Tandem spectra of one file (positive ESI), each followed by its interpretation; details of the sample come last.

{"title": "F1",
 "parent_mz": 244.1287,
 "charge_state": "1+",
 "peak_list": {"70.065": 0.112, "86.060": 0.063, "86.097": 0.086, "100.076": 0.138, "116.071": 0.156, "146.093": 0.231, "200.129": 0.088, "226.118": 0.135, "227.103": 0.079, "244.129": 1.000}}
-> Tentative composition C10H18N3O4+. Confidence 0.78. RT 22 s.
Assigned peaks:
- 70.065 C4H8N+
- 86.060 C4H8NO+
- 86.097 C5H12N+
- 100.076 C5H10NO+
- 116.071 C5H10NO2+
- 146.093 C5H12N3O2+ loss of C5H6O2
- 226.118 C10H16N3O3+ loss of H2O
- 227.103 C10H15N2O4+ loss of NH3
- 244.129 C10H18N3O4+ precursor

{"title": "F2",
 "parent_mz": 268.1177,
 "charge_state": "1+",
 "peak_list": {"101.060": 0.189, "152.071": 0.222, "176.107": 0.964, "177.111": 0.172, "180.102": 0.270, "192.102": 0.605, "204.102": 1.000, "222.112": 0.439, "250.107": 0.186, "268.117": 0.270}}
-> Ion formula C13H18NO5+; adduct and structure open. Confidence 0.99. RT 69 s.
Assigned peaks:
- 101.060 C5H9O2+
- 152.071 C8H10NO2+
- 176.107 C11H14NO+ loss of C2H4O4
- 180.102 C10H14NO2+ loss of C3H4O3
- 192.102 C11H14NO2+ loss of C2H4O3
- 204.102 C12H14NO2+ loss of CH2O2 + H2O
- 222.112 C12H16NO3+ loss of CH2O2
- 250.107 C13H16NO4+ loss of H2O
- 268.117 C13H18NO5+ precursor

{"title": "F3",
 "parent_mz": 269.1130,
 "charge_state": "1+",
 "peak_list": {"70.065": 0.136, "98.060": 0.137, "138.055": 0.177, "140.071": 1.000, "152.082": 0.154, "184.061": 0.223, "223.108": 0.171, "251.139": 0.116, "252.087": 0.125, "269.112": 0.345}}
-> Likely formula C12H16N2O5 ([M+H]+, ion C12H17N2O5+). Confidence 0.86. RT 44 s.
Assigned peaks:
- 70.065 C4H8N+
- 98.060 C5H8NO+
- 138.055 C7H8NO2+
- 140.071 C7H10NO2+
- 184.061 C8H10NO4+ loss of C4H7NO
- 223.108 C11H15N2O3+ loss of CH2O2
- 252.087 C12H14NO5+ loss of NH3
- 269.112 C12H17N2O5+ precursor

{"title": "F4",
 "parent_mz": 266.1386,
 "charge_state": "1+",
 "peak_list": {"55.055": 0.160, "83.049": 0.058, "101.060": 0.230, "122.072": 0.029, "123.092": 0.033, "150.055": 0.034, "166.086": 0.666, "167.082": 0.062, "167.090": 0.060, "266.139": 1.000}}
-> Tentative composition C14H20NO4+. Confidence 0.83. RT 36 s.
Assigned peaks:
- 55.055 C4H7+
- 83.049 C5H7O+
- 101.060 C5H9O2+
- 150.055 C8H8NO2+
- 166.086 C9H12NO2+
- 266.139 C14H20NO4+ precursor

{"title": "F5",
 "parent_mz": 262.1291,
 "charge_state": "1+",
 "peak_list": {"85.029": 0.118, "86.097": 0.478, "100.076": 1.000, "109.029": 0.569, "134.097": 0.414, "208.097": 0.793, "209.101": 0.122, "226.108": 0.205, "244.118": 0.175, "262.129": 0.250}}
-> Likely formula C11H19NO6 ([M+H]+, ion C11H20NO6+). Confidence 0.93. RT 63 s.
Assigned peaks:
- 85.029 C4H5O2+
- 86.097 C5H12N+
- 100.076 C5H10NO+
- 109.029 C6H5O2+
- 134.097 C9H12N+
- 208.097 C11H14NO3+ loss of 3 H2O
- 226.108 C11H16NO4+ loss of 2 H2O
- 244.118 C11H18NO5+ loss of H2O
- 262.129 C11H20NO6+ precursor
Ranked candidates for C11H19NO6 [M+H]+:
- CC(O)(CC(=O)O)CC(=O)NCCCCC(=O)O (in silico): 0.14
- not listed: 0.86

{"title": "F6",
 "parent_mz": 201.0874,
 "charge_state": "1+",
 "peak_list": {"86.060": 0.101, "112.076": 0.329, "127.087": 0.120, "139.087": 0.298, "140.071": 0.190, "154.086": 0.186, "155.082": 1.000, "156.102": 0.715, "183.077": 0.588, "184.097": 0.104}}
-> Likely formula C8H12N2O4 ([M+H]+, ion C8H13N2O4+). Confidence 0.94. RT 46 s.
Assigned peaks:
- 86.060 C4H8NO+
- 112.076 C6H10NO+ loss of C2H3NO3
- 127.087 C6H11N2O+ loss of C2H2O3
- 139.087 C7H11N2O+ loss of CH2O3
- 140.071 C7H10NO2+ loss of CH3NO2
- 155.082 C7H11N2O2+ loss of CH2O2
- 183.077 C8H11N2O3+ loss of H2O

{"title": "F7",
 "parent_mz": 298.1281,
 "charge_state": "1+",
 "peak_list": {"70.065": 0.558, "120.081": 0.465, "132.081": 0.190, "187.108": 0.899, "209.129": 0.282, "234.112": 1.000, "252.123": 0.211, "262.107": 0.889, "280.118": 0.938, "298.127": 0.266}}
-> Likely formula C14H19NO6 ([M+H]+, ion C14H20NO6+). Confidence 0.94. RT 33 s.
Assigned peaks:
- 70.065 C4H8N+
- 120.081 C8H10N+
- 132.081 C9H10N+
- 234.112 C13H16NO3+ loss of CH2O2 + H2O
- 252.123 C13H18NO4+ loss of CH2O2
- 262.107 C14H16NO4+ loss of 2 H2O
- 280.118 C14H18NO5+ loss of H2O
- 298.127 C14H20NO6+ precursor
Ranked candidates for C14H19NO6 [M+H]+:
- O=C(O)C(Cc1ccccc1)NCC1(O)OCC(O)C1O: 0.25
- O=C(O)C(Cc1ccccc1)NCC(=O)C(O)C(O)CO: 0.09
- not listed: 0.66

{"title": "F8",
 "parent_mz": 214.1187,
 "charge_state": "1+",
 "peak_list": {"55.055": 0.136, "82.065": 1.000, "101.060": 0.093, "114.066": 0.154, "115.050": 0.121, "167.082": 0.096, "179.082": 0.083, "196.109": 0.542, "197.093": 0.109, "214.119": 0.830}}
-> Ion formula C9H16N3O3+; adduct and structure open. Confidence 0.97. RT 20 s.
Assigned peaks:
- 55.055 C4H7+
- 82.065 C5H8N+
- 101.060 C5H9O2+
- 114.066 C4H8N3O+
- 115.050 C4H7N2O2+ loss of C5H9NO
- 167.082 C8H11N2O2+ loss of CH5NO
- 179.082 C9H11N2O2+ loss of H2O + NH3
- 196.109 C9H14N3O2+ loss of H2O
- 197.093 C9H13N2O3+ loss of NH3
- 214.119 C9H16N3O3+ precursor

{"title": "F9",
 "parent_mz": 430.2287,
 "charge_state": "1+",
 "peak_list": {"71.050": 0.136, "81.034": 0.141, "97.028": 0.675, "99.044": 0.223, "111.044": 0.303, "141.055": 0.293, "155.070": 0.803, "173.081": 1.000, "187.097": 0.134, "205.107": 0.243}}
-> Likely formula C17H32O11 ([M+NH4]+, ion C17H36NO11+). Confidence 0.96. RT 68 s.
Assigned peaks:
- 71.050 C4H7O+
- 81.034 C5H5O+
- 97.028 C5H5O2+
- 99.044 C5H7O2+
- 111.044 C6H7O2+
- 141.055 C7H9O3+
- 155.070 C8H11O3+
- 173.081 C8H13O4+
- 187.097 C9H15O4+
- 205.107 C9H17O5+

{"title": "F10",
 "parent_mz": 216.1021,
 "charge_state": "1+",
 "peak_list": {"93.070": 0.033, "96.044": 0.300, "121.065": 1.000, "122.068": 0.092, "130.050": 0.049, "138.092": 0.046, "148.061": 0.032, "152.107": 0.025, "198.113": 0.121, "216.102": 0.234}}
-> Tentative composition C13H14NO2+. Confidence 0.88. RT 45 s.
Assigned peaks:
- 96.044 C5H6NO+
- 121.065 C8H9O+ loss of C5H5NO
- 216.102 C13H14NO2+ precursor

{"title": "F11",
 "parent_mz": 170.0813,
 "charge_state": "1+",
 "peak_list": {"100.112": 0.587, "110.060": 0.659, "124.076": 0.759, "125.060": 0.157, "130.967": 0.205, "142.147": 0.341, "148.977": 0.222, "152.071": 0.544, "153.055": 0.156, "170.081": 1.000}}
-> Ion formula C8H12NO3+; adduct and structure open. Confidence 1.00. RT 48 s.
Assigned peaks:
- 110.060 C6H8NO+ loss of C2H4O2
- 124.076 C7H10NO+ loss of CH2O2
- 125.060 C7H9O2+ loss of CH3NO
- 152.071 C8H10NO2+ loss of H2O
- 153.055 C8H9O3+ loss of NH3
- 170.081 C8H12NO3+ precursor

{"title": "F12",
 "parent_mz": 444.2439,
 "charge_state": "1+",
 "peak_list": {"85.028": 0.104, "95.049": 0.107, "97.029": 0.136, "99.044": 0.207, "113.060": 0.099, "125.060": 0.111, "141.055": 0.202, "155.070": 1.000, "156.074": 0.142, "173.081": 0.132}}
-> Likely formula C18H34O11 ([M+NH4]+, ion C18H38NO11+). Confidence 0.94. RT 45 s.
Assigned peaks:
- 85.028 C4H5O2+
- 95.049 C6H7O+
- 97.029 C5H5O2+
- 99.044 C5H7O2+
- 113.060 C6H9O2+
- 125.060 C7H9O2+
- 141.055 C7H9O3+
- 155.070 C8H11O3+
- 173.081 C8H13O4+
Ranked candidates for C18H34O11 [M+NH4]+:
- COCC1OC(OC2C(COC)OC(O)C(OC)C2OC)C(OC)C(OC)C1O: 0.18
- COCC1OC(COC)(OC2OC(CO)C(O)C(OC)C2OC)C(OC)C1OC: 0.11
- COCC1OC(OC2C(CO)OC(O)C(OC)C2OC)C(OC)C(OC)C1OC: 0.04
- not listed: 0.67

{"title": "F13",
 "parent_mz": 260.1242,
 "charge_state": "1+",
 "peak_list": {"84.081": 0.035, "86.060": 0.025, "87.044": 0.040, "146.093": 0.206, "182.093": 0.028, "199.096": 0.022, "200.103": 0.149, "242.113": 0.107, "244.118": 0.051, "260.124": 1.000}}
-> Ion formula C10H18N3O5+; adduct and structure open. Confidence 0.98. RT 18 s.
Assigned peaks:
- 84.081 C5H10N+
- 86.060 C4H8NO+
- 87.044 C4H7O2+
- 146.093 C5H12N3O2+
- 182.093 C8H12N3O2+ loss of C2H6O3
- 199.096 C8H13N3O3+•
- 200.103 C8H14N3O3+ loss of C2H4O2
- 242.113 C10H16N3O4+ loss of H2O
- 260.124 C10H18N3O5+ precursor

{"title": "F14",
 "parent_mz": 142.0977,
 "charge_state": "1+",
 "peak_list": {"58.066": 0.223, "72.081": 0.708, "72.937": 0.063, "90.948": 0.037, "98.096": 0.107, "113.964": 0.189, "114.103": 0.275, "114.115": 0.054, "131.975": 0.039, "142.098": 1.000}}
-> Ion formula C6H12N3O+; adduct and structure open. Confidence 0.95. RT 20 s.
Assigned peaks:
- 58.066 C3H8N+ loss of C3H4N2O
- 72.081 C4H10N+ loss of C2H2N2O
- 114.103 C5H12N3+ loss of CO
- 142.098 C6H12N3O+ precursor
Ranked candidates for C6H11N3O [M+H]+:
- 2-imino-1,5,5-trimethylimidazolidin-4-one, CN1C(=N)NC(=O)C1(C)C: 0.31
- not listed: 0.69

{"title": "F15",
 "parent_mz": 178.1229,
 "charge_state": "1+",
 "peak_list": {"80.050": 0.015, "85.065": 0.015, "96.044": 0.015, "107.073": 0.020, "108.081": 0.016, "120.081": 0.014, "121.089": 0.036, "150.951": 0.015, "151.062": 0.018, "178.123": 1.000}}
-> Ion formula C11H16NO+; adduct and structure open. Confidence 0.98. RT 28 s.
Assigned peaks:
- 80.050 C5H6N+ loss of C6H10O
- 85.065 C5H9O+ loss of C6H7N
- 96.044 C5H6NO+ loss of C6H10
- 107.073 C7H9N+•
- 108.081 C7H10N+ loss of C4H6O
- 120.081 C8H10N+ loss of C3H6O
- 121.089 C8H11N+•
- 178.123 C11H16NO+ precursor

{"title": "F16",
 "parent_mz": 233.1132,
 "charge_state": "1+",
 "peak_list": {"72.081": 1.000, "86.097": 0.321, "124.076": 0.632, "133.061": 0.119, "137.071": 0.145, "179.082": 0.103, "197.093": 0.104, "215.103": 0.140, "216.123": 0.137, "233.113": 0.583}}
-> Likely formula C9H16N2O5 ([M+H]+, ion C9H17N2O5+). Confidence 0.96. RT 15 s.
Assigned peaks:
- 72.081 C4H10N+
- 86.097 C5H12N+
- 124.076 C7H10NO+
- 133.061 C4H9N2O3+
- 137.071 C7H9N2O+ loss of C2H8O4
- 179.082 C9H11N2O2+ loss of 3 H2O
- 197.093 C9H13N2O3+ loss of 2 H2O
- 215.103 C9H15N2O4+ loss of H2O
- 233.113 C9H17N2O5+ precursor

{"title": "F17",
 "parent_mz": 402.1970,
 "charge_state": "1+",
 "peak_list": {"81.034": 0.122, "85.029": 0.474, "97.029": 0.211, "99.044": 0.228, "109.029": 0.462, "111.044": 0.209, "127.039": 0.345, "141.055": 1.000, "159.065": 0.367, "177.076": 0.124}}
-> Likely formula C15H28O11 ([M+NH4]+, ion C15H32NO11+). Confidence 0.98. RT 59 s.
Assigned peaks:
- 81.034 C5H5O+
- 85.029 C4H5O2+
- 97.029 C5H5O2+
- 99.044 C5H7O2+
- 109.029 C6H5O2+
- 111.044 C6H7O2+
- 127.039 C6H7O3+
- 141.055 C7H9O3+
- 159.065 C7H11O4+
- 177.076 C7H13O5+

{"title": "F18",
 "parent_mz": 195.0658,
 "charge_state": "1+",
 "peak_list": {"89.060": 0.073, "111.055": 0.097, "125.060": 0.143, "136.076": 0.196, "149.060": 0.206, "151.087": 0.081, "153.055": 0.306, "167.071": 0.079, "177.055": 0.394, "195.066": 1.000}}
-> Likely formula C10H10O4 ([M+H]+, ion C10H11O4+). Confidence 0.96. RT 61 s.
Assigned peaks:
- 125.060 C7H9O2+ loss of C3H2O2
- 149.060 C9H9O2+ loss of CH2O2
- 153.055 C8H9O3+ loss of C2H2O
- 167.071 C9H11O3+ loss of CO
- 177.055 C10H9O3+ loss of H2O
- 195.066 C10H11O4+ precursor

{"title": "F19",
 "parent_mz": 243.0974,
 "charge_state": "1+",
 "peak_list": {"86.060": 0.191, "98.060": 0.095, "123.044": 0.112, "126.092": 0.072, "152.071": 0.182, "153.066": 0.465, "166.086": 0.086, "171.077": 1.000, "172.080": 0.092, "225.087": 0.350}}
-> Ion formula C10H15N2O5+; adduct and structure open. Confidence 0.99. RT 49 s.
Assigned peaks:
- 86.060 C4H8NO+
- 98.060 C5H8NO+
- 123.044 C7H7O2+
- 126.092 C7H12NO+
- 152.071 C8H10NO2+ loss of C2H5NO3
- 153.066 C7H9N2O2+ loss of C3H6O3
- 166.086 C9H12NO2+ loss of CH3NO3
- 171.077 C7H11N2O3+ loss of C3H4O2
- 225.087 C10H13N2O4+ loss of H2O

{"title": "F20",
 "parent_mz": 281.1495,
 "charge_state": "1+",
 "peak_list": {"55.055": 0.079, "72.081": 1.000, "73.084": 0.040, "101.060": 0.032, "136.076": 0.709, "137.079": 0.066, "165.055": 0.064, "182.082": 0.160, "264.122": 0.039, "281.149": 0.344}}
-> Tentative: Val-Tyr (C14H20N2O4, [M+H]+), CC(C)C(N)C(=O)NC(Cc1ccc(O)cc1)C(=O)O, or a close isomer. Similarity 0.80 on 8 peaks. RT 35 s.
Assigned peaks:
- 55.055 C4H7+
- 72.081 C4H10N+
- 136.076 C8H10NO+
- 165.055 C9H9O3+
- 182.082 C9H12NO3+ loss of C5H9NO
- 281.149 C14H21N2O4+ precursor

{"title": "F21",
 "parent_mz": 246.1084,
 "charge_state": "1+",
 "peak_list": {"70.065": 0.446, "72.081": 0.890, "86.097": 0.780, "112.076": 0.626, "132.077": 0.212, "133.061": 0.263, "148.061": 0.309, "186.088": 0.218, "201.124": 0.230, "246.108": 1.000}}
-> Ion formula C9H16N3O5+; adduct and structure open. Confidence 0.96. RT 18 s.
Assigned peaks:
- 70.065 C4H8N+
- 72.081 C4H10N+
- 86.097 C5H12N+
- 112.076 C6H10NO+
- 132.077 C4H10N3O2+
- 133.061 C4H9N2O3+
- 148.061 C5H10NO4+ loss of C4H6N2O
- 186.088 C7H12N3O3+ loss of C2H4O2
- 246.108 C9H16N3O5+ precursor

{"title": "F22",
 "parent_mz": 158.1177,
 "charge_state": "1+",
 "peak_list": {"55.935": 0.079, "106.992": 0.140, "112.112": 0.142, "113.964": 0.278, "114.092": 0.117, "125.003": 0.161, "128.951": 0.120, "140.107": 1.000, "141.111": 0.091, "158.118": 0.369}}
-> Ion formula C8H16NO2+; adduct and structure open. Confidence 1.00. RT 60 s.
Assigned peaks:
- 112.112 C7H14N+ loss of CH2O2
- 114.092 C6H12NO+ loss of C2H4O
- 140.107 C8H14NO+ loss of H2O
- 158.118 C8H16NO2+ precursor

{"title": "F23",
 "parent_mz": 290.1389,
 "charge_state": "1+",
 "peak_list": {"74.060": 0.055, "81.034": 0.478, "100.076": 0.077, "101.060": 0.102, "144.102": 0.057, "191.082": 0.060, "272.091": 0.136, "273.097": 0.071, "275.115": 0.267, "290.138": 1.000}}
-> Ion formula C16H20NO4+; adduct and structure open. Confidence 0.94. RT 55 s.
Assigned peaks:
- 74.060 C3H8NO+
- 81.034 C5H5O+
- 100.076 C5H10NO+
- 101.060 C5H9O2+
- 144.102 C7H14NO2+
- 275.115 C15H17NO4+•
- 290.138 C16H20NO4+ precursor

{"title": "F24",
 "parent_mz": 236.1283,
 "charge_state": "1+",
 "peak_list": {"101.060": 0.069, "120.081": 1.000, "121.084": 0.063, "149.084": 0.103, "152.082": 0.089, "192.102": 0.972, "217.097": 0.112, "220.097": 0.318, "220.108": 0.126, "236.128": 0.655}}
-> Likely formula C13H17NO3 ([M+H]+, ion C13H18NO3+). Confidence 0.94. RT 38 s.
Assigned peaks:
- 101.060 C5H9O2+
- 120.081 C8H10N+
- 149.084 C9H11NO+•
- 192.102 C11H14NO2+ loss of C2H4O
- 220.097 C12H14NO3+ loss of CH4
- 236.128 C13H18NO3+ precursor

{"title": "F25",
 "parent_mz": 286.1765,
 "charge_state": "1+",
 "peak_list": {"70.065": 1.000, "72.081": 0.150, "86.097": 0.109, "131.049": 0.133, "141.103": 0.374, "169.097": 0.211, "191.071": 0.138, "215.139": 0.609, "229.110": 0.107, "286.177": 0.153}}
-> Likely formula C13H23N3O4 ([M+H]+, ion C13H24N3O4+). Confidence 0.94. RT 31 s.
Assigned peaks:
- 70.065 C4H8N+
- 72.081 C4H10N+
- 86.097 C5H12N+
- 131.049 C9H7O+
- 141.103 C7H13N2O+
- 169.097 C8H13N2O2+
- 215.139 C10H19N2O3+ loss of C3H5NO
- 286.177 C13H24N3O4+ precursor
Ranked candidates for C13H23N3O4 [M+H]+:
- Ala-Pro-Val, CC(N)C(=O)N1CCCC1C(=O)NC(C(=O)O)C(C)C: 0.11
- not listed: 0.89

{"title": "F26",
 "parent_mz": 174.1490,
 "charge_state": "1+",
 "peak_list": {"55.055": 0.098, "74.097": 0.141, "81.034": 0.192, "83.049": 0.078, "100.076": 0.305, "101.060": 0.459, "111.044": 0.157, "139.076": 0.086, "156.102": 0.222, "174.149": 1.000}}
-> Likely formula C9H19NO2 ([M+H]+, ion C9H20NO2+). Confidence 0.94. RT 31 s.
Assigned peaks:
- 55.055 C4H7+
- 74.097 C4H12N+
- 81.034 C5H5O+ loss of C4H15NO
- 83.049 C5H7O+ loss of C4H13NO
- 100.076 C5H10NO+ loss of C4H10O
- 101.060 C5H9O2+ loss of C4H11N
- 174.149 C9H20NO2+ precursor

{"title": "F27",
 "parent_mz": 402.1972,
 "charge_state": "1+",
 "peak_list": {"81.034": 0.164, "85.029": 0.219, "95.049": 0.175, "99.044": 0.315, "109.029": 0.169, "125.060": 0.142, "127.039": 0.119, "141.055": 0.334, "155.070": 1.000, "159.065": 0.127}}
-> Likely formula C15H28O11 ([M+NH4]+, ion C15H32NO11+). Confidence 0.98. RT 26 s.
Assigned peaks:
- 81.034 C5H5O+
- 85.029 C4H5O2+
- 95.049 C6H7O+
- 99.044 C5H7O2+
- 109.029 C6H5O2+
- 125.060 C7H9O2+
- 127.039 C6H7O3+
- 141.055 C7H9O3+
- 155.070 C8H11O3+
- 159.065 C7H11O4+

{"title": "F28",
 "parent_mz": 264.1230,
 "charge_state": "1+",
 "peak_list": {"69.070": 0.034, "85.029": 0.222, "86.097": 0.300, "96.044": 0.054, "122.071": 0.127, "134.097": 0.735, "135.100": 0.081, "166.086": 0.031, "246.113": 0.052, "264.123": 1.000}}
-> Ion formula C14H18NO4+; adduct and structure open. Confidence 0.98. RT 58 s.
Assigned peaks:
- 69.070 C5H9+
- 85.029 C4H5O2+
- 86.097 C5H12N+
- 96.044 C5H6NO+
- 134.097 C9H12N+
- 166.086 C9H12NO2+ loss of C5H6O2
- 246.113 C14H16NO3+ loss of H2O
- 264.123 C14H18NO4+ precursor

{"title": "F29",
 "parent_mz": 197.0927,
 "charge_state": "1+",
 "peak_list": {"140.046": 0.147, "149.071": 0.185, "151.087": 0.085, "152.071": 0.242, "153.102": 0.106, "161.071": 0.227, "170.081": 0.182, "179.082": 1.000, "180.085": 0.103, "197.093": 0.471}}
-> Ion formula C9H13N2O3+; adduct and structure open. Confidence 0.98. RT 51 s.
Assigned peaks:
- 149.071 C8H9N2O+ loss of CH4O2
- 151.087 C8H11N2O+ loss of CH2O2
- 152.071 C8H10NO2+ loss of CH3NO
- 153.102 C8H13N2O+ loss of CO2
- 161.071 C9H9N2O+ loss of 2 H2O
- 170.081 C8H12NO3+ loss of HCN
- 179.082 C9H11N2O2+ loss of H2O
- 197.093 C9H13N2O3+ precursor

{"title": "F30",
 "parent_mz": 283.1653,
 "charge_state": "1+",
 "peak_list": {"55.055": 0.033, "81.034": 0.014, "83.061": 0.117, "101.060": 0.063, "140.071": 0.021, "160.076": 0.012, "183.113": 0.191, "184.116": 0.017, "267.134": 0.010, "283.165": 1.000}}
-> Tentative composition C14H23N2O4+. Confidence 0.62. RT 58 s.
Assigned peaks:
- 55.055 C4H7+
- 81.034 C5H5O+
- 83.061 C4H7N2+
- 101.060 C5H9O2+
- 140.071 C7H10NO2+
- 183.113 C9H15N2O2+
- 267.134 C13H19N2O4+ loss of CH4
- 283.165 C14H23N2O4+ precursor
Ranked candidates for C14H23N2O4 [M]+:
- Cc1n(CCCCC(=O)O)cc[n+]1CCCCC(=O)O (in silico): 0.16
- not listed: 0.84

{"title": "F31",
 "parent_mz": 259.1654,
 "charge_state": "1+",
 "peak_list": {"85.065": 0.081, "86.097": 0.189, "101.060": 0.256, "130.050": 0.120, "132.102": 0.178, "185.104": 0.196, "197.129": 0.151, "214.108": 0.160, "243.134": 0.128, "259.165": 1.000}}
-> Ion formula C12H23N2O4+; adduct and structure open. Confidence 0.93. RT 41 s.
Assigned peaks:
- 85.065 C5H9O+
- 86.097 C5H12N+
- 101.060 C5H9O2+
- 130.050 C5H8NO3+
- 132.102 C6H14NO2+
- 197.129 C10H17N2O2+ loss of C2H6O2
- 214.108 C10H16NO4+ loss of C2H7N
- 243.134 C11H19N2O4+ loss of CH4
- 259.165 C12H23N2O4+ precursor

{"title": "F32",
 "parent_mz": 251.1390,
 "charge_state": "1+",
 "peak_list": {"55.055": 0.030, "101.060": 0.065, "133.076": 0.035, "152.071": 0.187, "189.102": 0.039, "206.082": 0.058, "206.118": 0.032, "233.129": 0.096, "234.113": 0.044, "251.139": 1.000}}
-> Ion formula C13H19N2O3+; adduct and structure open. Confidence 0.97. RT 39 s.
Assigned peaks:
- 55.055 C4H7+
- 101.060 C5H9O2+
- 133.076 C8H9N2+
- 152.071 C8H10NO2+ loss of C5H9NO
- 189.102 C11H13N2O+ loss of C2H6O2
- 206.082 C11H12NO3+ loss of C2H7N
- 206.118 C12H16NO2+ loss of CH3NO
- 233.129 C13H17N2O2+ loss of H2O
- 234.113 C13H16NO3+ loss of NH3
- 251.139 C13H19N2O3+ precursor
Ranked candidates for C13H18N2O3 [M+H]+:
- 3-methyl-2-(3-pyridin-3-ylpropanoylamino)butanoic acid, CC(C)C(NC(=O)CCc1cccnc1)C(=O)O: 0.07
- cladosin C, CC(C)=C1NC(=O)C(=C(N)C=CCC(C)O)C1=O: 0.04
- not listed: 0.89

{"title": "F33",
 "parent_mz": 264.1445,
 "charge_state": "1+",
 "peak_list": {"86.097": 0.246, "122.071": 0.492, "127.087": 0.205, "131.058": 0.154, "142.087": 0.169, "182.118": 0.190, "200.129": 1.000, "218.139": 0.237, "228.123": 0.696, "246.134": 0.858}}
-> Likely formula C11H21NO6 ([M+H]+, ion C11H22NO6+). Confidence 0.97. RT 25 s.
Assigned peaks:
- 86.097 C5H12N+
- 142.087 C7H12NO2+
- 182.118 C10H16NO2+ loss of CH6O4
- 200.129 C10H18NO3+ loss of CH2O2 + H2O
- 218.139 C10H20NO4+ loss of CH2O2
- 228.123 C11H18NO4+ loss of 2 H2O
- 246.134 C11H20NO5+ loss of H2O

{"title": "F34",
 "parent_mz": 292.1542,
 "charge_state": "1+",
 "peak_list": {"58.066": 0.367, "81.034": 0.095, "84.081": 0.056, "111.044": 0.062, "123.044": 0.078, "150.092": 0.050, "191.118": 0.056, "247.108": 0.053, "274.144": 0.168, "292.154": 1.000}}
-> Tentative composition C16H22NO4+. Confidence 0.86. RT 35 s.
Assigned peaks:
- 58.066 C3H8N+
- 81.034 C5H5O+
- 84.081 C5H10N+
- 111.044 C6H7O2+
- 123.044 C7H7O2+
- 150.092 C9H12NO+
- 274.144 C16H20NO3+ loss of H2O
- 292.154 C16H22NO4+ precursor

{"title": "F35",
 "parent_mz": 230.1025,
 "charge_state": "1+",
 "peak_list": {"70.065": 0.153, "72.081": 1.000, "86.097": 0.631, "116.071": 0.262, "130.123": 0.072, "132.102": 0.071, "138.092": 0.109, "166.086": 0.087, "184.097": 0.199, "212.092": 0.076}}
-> Ion formula C10H16NO5+; adduct and structure open. Confidence 1.00. RT 51 s.
Assigned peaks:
- 70.065 C4H8N+
- 72.081 C4H10N+
- 86.097 C5H12N+
- 116.071 C5H10NO2+
- 130.123 C7H16NO+ loss of C3O4
- 132.102 C6H14NO2+ loss of C4H2O3
- 138.092 C8H12NO+ loss of C2H4O4
- 166.086 C9H12NO2+ loss of CH2O2 + H2O
- 184.097 C9H14NO3+ loss of CH2O2
- 212.092 C10H14NO4+ loss of H2O

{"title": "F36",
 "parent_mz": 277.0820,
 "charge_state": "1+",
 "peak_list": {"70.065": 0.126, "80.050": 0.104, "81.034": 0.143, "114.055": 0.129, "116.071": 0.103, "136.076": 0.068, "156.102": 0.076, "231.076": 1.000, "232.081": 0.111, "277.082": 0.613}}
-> Formula only (level 4): C13H12N2O5, [M+H]+. RT 47 s.
Assigned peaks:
- 70.065 C4H8N+
- 80.050 C5H6N+
- 81.034 C5H5O+
- 114.055 C5H8NO2+
- 136.076 C8H10NO+
- 231.076 C12H11N2O3+ loss of CH2O2
- 277.082 C13H13N2O5+ precursor

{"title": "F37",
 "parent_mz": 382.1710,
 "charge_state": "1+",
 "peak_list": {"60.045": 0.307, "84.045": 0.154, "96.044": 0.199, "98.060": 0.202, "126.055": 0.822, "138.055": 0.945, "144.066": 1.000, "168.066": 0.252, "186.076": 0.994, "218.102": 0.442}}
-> Likely formula C15H27NO10 ([M+H]+, ion C15H28NO10+). Confidence 0.94. RT 19 s.
Assigned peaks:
- 60.045 C2H6NO+
- 84.045 C4H6NO+
- 96.044 C5H6NO+
- 98.060 C5H8NO+
- 126.055 C6H8NO2+
- 138.055 C7H8NO2+
- 144.066 C6H10NO3+
- 168.066 C8H10NO3+
- 186.076 C8H12NO4+
- 218.102 C9H16NO5+

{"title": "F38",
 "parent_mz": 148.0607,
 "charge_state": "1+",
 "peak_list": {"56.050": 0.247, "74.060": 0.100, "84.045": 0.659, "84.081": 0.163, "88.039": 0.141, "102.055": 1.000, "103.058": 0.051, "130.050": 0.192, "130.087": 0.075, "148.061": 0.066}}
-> Ion formula C5H10NO4+; adduct and structure open. Likely class: Carboxylic acids and derivatives. Confidence 1.00. RT 15 s.
Assigned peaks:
- 56.050 C3H6N+ loss of C2H4O4
- 74.060 C3H8NO+ loss of C2H2O3
- 84.045 C4H6NO+ loss of CH2O2 + H2O
- 88.039 C3H6NO2+ loss of C2H4O2
- 102.055 C4H8NO2+ loss of CH2O2
- 130.050 C5H8NO3+ loss of H2O
- 148.061 C5H10NO4+ precursor
